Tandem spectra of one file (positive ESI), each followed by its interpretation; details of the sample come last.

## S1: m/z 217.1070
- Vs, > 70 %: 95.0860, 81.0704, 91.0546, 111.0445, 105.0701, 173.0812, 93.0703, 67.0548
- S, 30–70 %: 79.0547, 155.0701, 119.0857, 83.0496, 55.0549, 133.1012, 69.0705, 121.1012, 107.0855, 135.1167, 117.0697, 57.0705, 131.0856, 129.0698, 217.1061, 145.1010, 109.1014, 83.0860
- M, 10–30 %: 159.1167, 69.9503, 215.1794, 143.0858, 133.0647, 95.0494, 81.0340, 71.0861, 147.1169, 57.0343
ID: Tentative composition C10H17O5+. Estimated probability 0.59. RT = 0.1 min.
Peak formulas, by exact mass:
  217.1061 precursor
  173.0812 C8H13O4+ loss of C2H4O
  155.0701 C8H11O3+ loss of C2H6O2
  133.0647 C9H9O+ loss of CH8O4
  121.1012 C9H13+ loss of CH4O5
  119.0857 C9H11+ loss of CH6O5
  117.0697 C9H9+
  111.0445 C6H7O2+
  109.1014 C8H13+
  107.0855 C8H11+
  105.0701 C8H9+
  95.0860 C7H11+
  95.0494 C6H7O+
  93.0703 C7H9+
  91.0546 C7H7+
  83.0860 C6H11+
  83.0496 C5H7O+
  81.0704 C6H9+
  81.0340 C5H5O+
  79.0547 C6H7+
  71.0861 C5H11+
  69.0705 C5H9+
  67.0548 C5H7+
  57.0705 C4H9+
  57.0343 C3H5O+
  55.0549 C4H7+

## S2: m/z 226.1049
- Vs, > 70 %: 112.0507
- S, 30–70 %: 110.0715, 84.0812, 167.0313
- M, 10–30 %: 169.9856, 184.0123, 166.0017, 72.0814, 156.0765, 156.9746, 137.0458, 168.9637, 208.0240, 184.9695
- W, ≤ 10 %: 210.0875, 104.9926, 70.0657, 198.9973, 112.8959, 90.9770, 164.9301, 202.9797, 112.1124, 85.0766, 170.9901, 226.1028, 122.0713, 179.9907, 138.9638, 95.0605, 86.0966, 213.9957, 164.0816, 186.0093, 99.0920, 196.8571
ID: Ion formula C9H17NNaO4+; adduct and structure open. Another ion of the same compound would help confirm this. Estimated probability 0.96. RT = 0.3 min.
Peak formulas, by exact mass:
  167.0313 C6H8NaO4+ loss of C3H9N
  112.1124 C7H14N+
  86.0966 C5H12N+
  84.0812 C5H10N+
  72.0814 C4H10N+
  70.0657 C4H8N+

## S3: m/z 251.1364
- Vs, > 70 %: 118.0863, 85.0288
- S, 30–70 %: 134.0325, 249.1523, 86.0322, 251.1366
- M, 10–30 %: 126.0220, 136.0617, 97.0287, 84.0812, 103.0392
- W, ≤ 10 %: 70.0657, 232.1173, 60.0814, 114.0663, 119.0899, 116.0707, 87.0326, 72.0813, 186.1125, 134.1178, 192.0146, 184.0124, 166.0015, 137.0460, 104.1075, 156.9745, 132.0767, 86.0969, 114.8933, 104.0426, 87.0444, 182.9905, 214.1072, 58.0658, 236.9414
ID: Ion formula C11H20N2NaO3+; adduct and structure open. Another ion of the same compound would help confirm this. Estimated probability 0.91. RT = 0.3 min.
Peak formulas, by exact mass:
  251.1366 precursor
  186.1125 C9H16NO3+ loss of C2H4NNa
  134.1178 C6H16NO2+
  118.0863 C5H12NO2+
  116.0707 C5H10NO2+
  104.1075 C5H14NO+
  103.0392 C4H7O3+
  97.0287 C5H5O2+
  87.0444 C4H7O2+
  86.0969 C5H12N+
  85.0288 C4H5O2+
  84.0812 C5H10N+
  72.0813 C4H10N+
  70.0657 C4H8N+
  60.0814 C3H10N+
  58.0658 C3H8N+

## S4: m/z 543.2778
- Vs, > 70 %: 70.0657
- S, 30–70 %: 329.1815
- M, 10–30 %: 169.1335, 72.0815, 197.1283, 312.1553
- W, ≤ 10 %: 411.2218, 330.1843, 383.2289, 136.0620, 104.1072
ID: C23H39N6O9+; most likely C23H38N6O9 as [M+H]+. No structure assigned. Class: Polypeptides. Estimated probability 0.97. RT = 1.4 min.
Peak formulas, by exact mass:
  411.2218 C14H31N6O8+
  312.1553 C14H22N3O5+
  197.1283 C10H17N2O2+
  169.1335 C9H17N2O+
  72.0815 C4H10N+
  70.0657 C4H8N+
Candidates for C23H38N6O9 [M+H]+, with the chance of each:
  CC(C)C(N)C(=O)NC(CC(=O)O)C(=O)N1CCCC1C(=O)NC(C(=O)NC(CC(N)=O)C(=O)O)C(C)C (in silico): 20%
  other: 80%

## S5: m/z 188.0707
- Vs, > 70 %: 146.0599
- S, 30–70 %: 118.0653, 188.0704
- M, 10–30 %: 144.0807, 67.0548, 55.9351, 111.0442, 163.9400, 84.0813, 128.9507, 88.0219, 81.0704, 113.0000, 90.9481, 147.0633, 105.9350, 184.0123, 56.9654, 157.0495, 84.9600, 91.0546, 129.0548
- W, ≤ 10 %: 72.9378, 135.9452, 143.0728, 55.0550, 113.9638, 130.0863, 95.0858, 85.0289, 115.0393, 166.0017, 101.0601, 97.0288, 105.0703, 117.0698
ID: Ion formula C11H10NO2+; adduct and structure open. Estimated probability 0.95. RT = 1.5 min.
Peak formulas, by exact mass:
  188.0704 precursor
  146.0599 C9H8NO+ loss of C2H2O
  144.0807 C10H10N+ loss of CO2
  118.0653 C8H8N+ loss of C3H2O2
  117.0698 C9H9+ loss of C2HNO2
  111.0442 C6H7O2+ loss of C5H3N
  105.0703 C8H9+ loss of C3HNO2
  97.0288 C5H5O2+ loss of C6H5N
  91.0546 C7H7+ loss of C4H3NO2
  85.0289 C4H5O2+
  67.0548 C5H7+

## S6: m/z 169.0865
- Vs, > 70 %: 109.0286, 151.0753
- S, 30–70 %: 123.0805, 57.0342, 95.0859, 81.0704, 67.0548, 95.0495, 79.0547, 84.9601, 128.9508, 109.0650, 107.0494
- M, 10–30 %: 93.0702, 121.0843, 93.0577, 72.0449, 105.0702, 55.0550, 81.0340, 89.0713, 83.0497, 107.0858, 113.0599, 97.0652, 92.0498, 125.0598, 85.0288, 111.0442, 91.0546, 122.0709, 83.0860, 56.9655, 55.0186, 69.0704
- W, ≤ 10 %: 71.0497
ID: Ion formula C9H13O3+; adduct and structure open. Estimated probability 0.92. RT = 2.2 min.
Peak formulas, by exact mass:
  151.0753 C9H11O2+ loss of H2O
  125.0598 C7H9O2+ loss of C2H4O
  123.0805 C8H11O+ loss of CH2O2
  113.0599 C6H9O2+ loss of C3H4O
  111.0442 C6H7O2+ loss of C3H6O
  109.0650 C7H9O+ loss of C2H4O2
  109.0286 C6H5O2+ loss of C3H8O
  107.0858 C8H11+ loss of CH2O3
  107.0494 C7H7O+ loss of C2H6O2
  105.0702 C8H9+ loss of CH2O2 + H2O
  97.0652 C6H9O+ loss of C3H4O2
  95.0859 C7H11+ loss of C2H2O3
  95.0495 C6H7O+ loss of C3H6O2
  93.0702 C7H9+ loss of C2H4O3
  91.0546 C7H7+ loss of C2H6O3
  85.0288 C4H5O2+ loss of C5H8O
  83.0860 C6H11+ loss of C3H2O3
  83.0497 C5H7O+ loss of C4H6O2
  81.0704 C6H9+ loss of C3H4O3
  81.0340 C5H5O+ loss of C4H8O2
  79.0547 C6H7+ loss of C3H6O3
  71.0497 C4H7O+ loss of C5H6O2
  69.0704 C5H9+
  67.0548 C5H7+
  57.0342 C3H5O+
  55.0550 C4H7+
  55.0186 C3H3O+

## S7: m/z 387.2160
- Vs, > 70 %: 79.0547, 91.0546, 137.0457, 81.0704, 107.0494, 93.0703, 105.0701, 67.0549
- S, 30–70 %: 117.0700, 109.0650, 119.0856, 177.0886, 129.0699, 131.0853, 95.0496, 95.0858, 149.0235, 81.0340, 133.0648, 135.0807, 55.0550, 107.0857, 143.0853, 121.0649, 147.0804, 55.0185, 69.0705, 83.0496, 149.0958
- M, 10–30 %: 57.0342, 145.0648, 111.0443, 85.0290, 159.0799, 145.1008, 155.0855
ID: Ion formula C23H31O5+; adduct and structure open. Estimated probability 0.92. RT = 2.6 min.
Peak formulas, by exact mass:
  159.0799 C11H11O+
  155.0855 C12H11+
  149.0958 C10H13O+
  149.0235 C8H5O3+
  147.0804 C10H11O+
  145.1008 C11H13+
  145.0648 C10H9O+
  143.0853 C11H11+
  137.0457 C4H9O5+
  135.0807 C9H11O+
  133.0648 C9H9O+
  131.0853 C10H11+
  129.0699 C10H9+
  121.0649 C8H9O+
  119.0856 C9H11+
  117.0700 C9H9+
  111.0443 C6H7O2+
  109.0650 C7H9O+
  107.0857 C8H11+
  107.0494 C7H7O+
  105.0701 C8H9+
  95.0858 C7H11+
  95.0496 C6H7O+
  93.0703 C7H9+
  91.0546 C7H7+
  85.0290 C4H5O2+
  83.0496 C5H7O+
  81.0704 C6H9+
  81.0340 C5H5O+
  79.0547 C6H7+
  69.0705 C5H9+
  67.0549 C5H7+
  57.0342 C3H5O+
  55.0550 C4H7+
  55.0185 C3H3O+

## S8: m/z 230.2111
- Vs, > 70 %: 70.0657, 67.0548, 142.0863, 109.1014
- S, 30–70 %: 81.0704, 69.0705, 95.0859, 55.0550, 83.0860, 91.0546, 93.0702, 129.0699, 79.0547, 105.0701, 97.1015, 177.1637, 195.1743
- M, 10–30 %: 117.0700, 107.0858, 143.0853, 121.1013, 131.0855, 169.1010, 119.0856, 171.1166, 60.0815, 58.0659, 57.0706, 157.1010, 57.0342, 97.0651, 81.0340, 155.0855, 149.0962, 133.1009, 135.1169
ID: Ion formula C13H28NO2+; adduct and structure open. Estimated probability 0.99. RT = 2.6 min.
Peak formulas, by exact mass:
  195.1743 C13H23O+ loss of H2O + NH3
  177.1637 C13H21+ loss of 2 H2O + NH3
  135.1169 C10H15+ loss of C3H13NO2
  121.1013 C9H13+
  119.0856 C9H11+
  109.1014 C8H13+
  107.0858 C8H11+
  105.0701 C8H9+
  97.1015 C7H13+
  97.0651 C6H9O+
  95.0859 C7H11+
  93.0702 C7H9+
  91.0546 C7H7+
  83.0860 C6H11+
  81.0704 C6H9+
  81.0340 C5H5O+
  79.0547 C6H7+
  69.0705 C5H9+
  67.0548 C5H7+
  57.0706 C4H9+
  57.0342 C3H5O+
  55.0550 C4H7+

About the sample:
Species: Mus musculus
Mass spectrometer: Q Exactive
Extract: dichloromethane-methanol (3:1)
Method: C8 column, positive mode, Q Exactive
Material: heart slices
Study: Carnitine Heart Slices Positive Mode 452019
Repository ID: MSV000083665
